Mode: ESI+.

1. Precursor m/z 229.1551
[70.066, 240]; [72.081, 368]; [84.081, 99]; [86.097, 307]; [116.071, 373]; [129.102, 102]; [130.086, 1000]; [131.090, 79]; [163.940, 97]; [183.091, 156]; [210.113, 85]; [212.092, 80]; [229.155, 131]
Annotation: Likely formula C11H20N2O3 ([M+H]+, ion C11H21N2O3+). Class: Carboxylic acids and derivatives. Estimated probability 0.93. tR 86 s.

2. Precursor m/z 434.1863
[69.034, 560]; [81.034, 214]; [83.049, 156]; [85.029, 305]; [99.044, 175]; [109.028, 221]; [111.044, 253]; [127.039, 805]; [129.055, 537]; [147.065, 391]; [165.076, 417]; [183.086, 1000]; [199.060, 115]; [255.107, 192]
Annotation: Likely formula C15H28O13 ([M+NH4]+, ion C15H32NO13+). Estimated probability 0.98. tR 21 s.

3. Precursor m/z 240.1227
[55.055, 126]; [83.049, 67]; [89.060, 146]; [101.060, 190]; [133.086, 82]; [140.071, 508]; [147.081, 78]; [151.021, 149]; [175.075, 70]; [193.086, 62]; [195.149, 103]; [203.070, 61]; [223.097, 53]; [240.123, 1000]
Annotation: Composition C12H18NO4+; not identified further. Estimated probability 0.94. tR 73 s.

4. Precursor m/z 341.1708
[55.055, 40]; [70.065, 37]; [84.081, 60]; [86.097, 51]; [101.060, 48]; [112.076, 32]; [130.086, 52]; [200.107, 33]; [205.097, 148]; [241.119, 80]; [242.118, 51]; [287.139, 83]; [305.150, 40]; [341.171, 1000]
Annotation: Composition C16H25N2O6+; not identified further. Estimated probability 0.93. tR 109 s.
Structure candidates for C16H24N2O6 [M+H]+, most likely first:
  Miridesap, O=C(O)C1CCCN1C(=O)CCCCC(=O)N1CCCC1C(=O)O (0.10)
  something else (0.90)

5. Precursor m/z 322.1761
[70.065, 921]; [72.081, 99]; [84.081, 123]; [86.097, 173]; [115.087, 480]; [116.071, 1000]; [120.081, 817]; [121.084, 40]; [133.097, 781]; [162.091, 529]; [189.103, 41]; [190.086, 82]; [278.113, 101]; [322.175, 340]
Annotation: Likely formula C16H23N3O4 ([M+H]+, ion C16H24N3O4+). Class: Carboxylic acids and derivatives. Estimated probability 1.00. tR 92 s.
Structure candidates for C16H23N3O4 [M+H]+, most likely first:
  CC(=O)NC(Cc1ccccc1)C(=O)NC(CCCN)C(=O)O (in silico) (0.18)
  something else (0.82)

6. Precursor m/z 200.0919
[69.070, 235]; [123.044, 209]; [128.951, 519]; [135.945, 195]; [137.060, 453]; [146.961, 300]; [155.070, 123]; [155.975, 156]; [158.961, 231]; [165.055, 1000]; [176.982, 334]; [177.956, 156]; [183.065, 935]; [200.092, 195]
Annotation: Composition C9H14NO4+; not identified further. Estimated probability 1.00. tR 52 s.

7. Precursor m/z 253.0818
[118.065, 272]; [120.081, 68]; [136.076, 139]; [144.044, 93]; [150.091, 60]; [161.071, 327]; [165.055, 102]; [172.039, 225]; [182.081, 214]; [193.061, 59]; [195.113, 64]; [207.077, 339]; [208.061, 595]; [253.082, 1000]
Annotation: Likely formula C11H12N2O5 ([M+H]+, ion C11H13N2O5+). Estimated probability 0.88. tR 27 s.

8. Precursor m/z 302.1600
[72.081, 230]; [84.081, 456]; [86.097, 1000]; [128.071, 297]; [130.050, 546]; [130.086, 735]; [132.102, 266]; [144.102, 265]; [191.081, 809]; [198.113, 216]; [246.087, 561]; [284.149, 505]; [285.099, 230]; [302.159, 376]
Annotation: Likely formula C14H23NO6 ([M+H]+, ion C14H24NO6+). Estimated probability 0.91. tR 119 s.

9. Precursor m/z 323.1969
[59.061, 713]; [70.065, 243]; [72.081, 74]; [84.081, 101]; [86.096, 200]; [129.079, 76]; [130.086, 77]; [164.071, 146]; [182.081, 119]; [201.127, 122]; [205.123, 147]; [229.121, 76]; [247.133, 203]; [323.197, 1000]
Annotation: Tentative composition C17H27N2O4+. Estimated probability 0.74. tR 104 s.

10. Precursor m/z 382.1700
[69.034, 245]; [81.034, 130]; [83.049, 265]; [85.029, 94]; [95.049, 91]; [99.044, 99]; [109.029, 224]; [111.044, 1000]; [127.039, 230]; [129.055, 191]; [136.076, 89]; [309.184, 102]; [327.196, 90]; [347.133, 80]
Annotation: Likely formula C15H24O10 ([M+NH4]+, ion C15H28NO10+). Estimated probability 0.93. tR 43 s.

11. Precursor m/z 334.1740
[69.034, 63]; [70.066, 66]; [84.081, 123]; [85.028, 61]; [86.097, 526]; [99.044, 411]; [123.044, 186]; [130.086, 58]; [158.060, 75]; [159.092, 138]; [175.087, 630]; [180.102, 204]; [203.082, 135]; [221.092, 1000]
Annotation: Likely formula C17H23N3O4 ([M+H]+, ion C17H24N3O4+). Estimated probability 0.91. tR 63 s.
Structure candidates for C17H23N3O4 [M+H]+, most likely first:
  CC(C)CC(N)C(=O)NC(CC1C(=O)Nc2ccccc21)C(=O)O (in silico) (0.11)
  something else (0.89)

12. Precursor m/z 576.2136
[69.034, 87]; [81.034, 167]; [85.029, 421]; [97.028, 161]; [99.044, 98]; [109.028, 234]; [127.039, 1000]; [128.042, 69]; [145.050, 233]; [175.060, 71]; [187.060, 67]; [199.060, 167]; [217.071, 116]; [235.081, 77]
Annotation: Likely formula C21H34O17 ([M+NH4]+, ion C21H38NO17+). Estimated probability 0.97. tR 25 s.

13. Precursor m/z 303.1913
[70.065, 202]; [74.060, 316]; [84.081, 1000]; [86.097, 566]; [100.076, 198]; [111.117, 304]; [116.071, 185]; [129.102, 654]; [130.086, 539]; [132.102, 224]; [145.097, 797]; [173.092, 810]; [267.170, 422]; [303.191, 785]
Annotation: Likely formula C14H26N2O5 ([M+H]+, ion C14H27N2O5+). Estimated probability 0.72. tR 72 s.

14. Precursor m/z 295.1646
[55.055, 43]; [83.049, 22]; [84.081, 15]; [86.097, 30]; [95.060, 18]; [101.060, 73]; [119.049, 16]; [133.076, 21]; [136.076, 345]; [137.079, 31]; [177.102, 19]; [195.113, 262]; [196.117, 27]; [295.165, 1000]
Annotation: Composition C15H23N2O4+; not identified further. Estimated probability 1.00. tR 101 s.

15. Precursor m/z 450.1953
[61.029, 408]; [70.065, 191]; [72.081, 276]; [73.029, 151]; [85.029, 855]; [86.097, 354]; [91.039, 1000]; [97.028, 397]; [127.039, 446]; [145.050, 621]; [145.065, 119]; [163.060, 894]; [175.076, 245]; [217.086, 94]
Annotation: Composition C19H32NO11+; not identified further. Estimated probability 1.00. tR 116 s.

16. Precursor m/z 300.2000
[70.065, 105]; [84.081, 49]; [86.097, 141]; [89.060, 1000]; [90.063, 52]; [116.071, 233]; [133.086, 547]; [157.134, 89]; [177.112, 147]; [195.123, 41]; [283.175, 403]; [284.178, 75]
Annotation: Composition C12H30NO7+; not identified further. Class: Organooxygen compounds. Estimated probability 1.00. tR 95 s.

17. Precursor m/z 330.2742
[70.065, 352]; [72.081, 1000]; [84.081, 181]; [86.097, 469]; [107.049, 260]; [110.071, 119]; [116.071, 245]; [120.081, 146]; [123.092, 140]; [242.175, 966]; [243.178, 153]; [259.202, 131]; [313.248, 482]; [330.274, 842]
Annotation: Likely formula C17H35N3O3 ([M+H]+, ion C17H36N3O3+). Estimated probability 0.93. tR 111 s.

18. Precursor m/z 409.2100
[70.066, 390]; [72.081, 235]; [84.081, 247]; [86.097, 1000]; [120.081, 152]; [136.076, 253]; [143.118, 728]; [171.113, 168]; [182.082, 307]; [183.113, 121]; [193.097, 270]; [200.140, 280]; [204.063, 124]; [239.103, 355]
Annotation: Likely formula C19H28N4O6 ([M+H]+, ion C19H29N4O6+). Class: Polypeptides. Estimated probability 0.97. tR 113 s.
Structure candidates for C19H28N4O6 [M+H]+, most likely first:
  CCC(C)C(N)C(=O)NCC(=O)NCC(=O)NC(Cc1ccc(O)cc1)C(=O)O (in silico) (0.12)
  something else (0.88)

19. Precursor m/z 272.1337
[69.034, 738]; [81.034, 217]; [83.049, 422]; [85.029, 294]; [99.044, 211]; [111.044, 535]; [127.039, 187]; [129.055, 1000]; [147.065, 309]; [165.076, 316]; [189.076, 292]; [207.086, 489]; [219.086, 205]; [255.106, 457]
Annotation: Likely formula C9H18O8 ([M+NH4]+, ion C9H22NO8+). Estimated probability 0.98. tR 21 s.

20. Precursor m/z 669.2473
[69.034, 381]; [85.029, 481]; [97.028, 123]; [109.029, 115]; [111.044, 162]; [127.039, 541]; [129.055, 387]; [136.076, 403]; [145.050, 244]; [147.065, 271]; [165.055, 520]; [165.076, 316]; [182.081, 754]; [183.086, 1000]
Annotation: Formula only (level 4): C25H40N4O17, [M+H]+. tR 22 s.

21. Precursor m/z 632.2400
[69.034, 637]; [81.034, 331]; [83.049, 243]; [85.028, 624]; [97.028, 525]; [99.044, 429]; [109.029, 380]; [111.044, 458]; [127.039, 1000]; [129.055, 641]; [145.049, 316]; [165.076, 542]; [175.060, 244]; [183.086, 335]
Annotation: Likely formula C24H38O18 ([M+NH4]+, ion C24H42NO18+). Estimated probability 0.92. tR 31 s.

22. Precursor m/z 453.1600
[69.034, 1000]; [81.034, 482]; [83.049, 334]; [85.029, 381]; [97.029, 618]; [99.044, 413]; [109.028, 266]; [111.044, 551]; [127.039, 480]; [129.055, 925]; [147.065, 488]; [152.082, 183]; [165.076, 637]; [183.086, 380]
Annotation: Composition C18H29O13+; not identified further. Estimated probability 0.92. tR 29 s.

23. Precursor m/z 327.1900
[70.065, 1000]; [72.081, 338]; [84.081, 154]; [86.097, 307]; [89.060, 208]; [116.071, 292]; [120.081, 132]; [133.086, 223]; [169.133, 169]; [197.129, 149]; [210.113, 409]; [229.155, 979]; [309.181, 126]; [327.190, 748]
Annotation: Likely formula C16H26N2O5 ([M+H]+, ion C16H27N2O5+). Class: Carboxylic acids and derivatives. Estimated probability 0.95. tR 114 s.

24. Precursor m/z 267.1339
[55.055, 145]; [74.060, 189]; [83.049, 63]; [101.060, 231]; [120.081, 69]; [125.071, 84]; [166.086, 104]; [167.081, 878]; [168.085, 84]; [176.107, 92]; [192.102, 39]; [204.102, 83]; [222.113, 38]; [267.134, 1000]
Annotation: Likely formula C13H18N2O4 ([M+H]+, ion C13H19N2O4+). Class: Carboxylic acids and derivatives. Estimated probability 0.94. tR 68 s.
Structure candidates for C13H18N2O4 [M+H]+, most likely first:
  H-Thr-Phe-OH, CC(O)C(N)C(=O)NC(Cc1ccccc1)C(=O)O (0.30)
  something else (0.70)

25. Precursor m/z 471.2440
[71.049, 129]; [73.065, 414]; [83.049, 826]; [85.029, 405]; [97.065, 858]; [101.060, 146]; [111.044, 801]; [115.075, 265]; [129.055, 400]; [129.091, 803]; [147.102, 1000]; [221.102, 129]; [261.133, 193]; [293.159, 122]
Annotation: Likely formula C20H38O12 ([M+H]+, ion C20H39O12+). Estimated probability 0.97. tR 89 s.

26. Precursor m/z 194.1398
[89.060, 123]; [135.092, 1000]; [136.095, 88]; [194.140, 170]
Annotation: Likely formula C9H15N5 ([M+H]+, ion C9H16N5+). Estimated probability 0.90. tR 38 s.

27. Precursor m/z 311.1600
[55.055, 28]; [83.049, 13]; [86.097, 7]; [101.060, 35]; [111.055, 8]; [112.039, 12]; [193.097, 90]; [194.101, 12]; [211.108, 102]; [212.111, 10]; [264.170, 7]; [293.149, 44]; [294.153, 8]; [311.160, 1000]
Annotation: Tentative composition C15H23N2O5+. Estimated probability 0.68. tR 113 s.

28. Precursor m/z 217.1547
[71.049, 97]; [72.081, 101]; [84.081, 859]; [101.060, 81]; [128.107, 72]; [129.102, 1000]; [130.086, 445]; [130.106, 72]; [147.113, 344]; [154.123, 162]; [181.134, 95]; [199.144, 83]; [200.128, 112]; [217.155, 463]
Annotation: [M+H]+, C10H20N2O3, CCCC(=O)NC(CCCCN)C(=O)O, Lys-C4:0 [level 2] Could also be C4:0 N-Acyl Lysine (CCCC(=O)NCCCCC(N)C(=O)O). tR 24 s.

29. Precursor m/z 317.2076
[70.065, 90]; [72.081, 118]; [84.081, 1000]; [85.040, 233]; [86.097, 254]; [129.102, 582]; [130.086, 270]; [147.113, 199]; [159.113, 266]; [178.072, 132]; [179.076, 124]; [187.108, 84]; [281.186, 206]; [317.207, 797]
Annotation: Likely formula C15H28N2O5 ([M+H]+, ion C15H29N2O5+). Class: Carboxylic acids and derivatives. Estimated probability 0.96. tR 111 s.
Structure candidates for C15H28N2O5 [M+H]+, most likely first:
  9-[[(1S)-5-amino-1-carboxypentyl]amino]-9-oxononanoic acid, NCCCCC(NC(=O)CCCCCCCC(=O)O)C(=O)O (in silico) (0.13)
  9-[[(5S)-5-amino-5-carboxypentyl]amino]-9-oxononanoic acid, NC(CCCCNC(=O)CCCCCCCC(=O)O)C(=O)O (0.08)
  something else (0.79)

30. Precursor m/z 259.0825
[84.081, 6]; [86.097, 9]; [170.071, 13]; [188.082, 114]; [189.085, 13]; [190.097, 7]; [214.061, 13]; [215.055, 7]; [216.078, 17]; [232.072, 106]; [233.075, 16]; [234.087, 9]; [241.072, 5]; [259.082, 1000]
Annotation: Composition C12H11N4O3+; not identified further. Class: Pteridines and derivatives. Estimated probability 0.99. tR 116 s.

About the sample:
Organism: Rattus norvegicus
Acquired on: Q Exactive
Sample: material: feces
Title: ONR RatStudy
MassIVE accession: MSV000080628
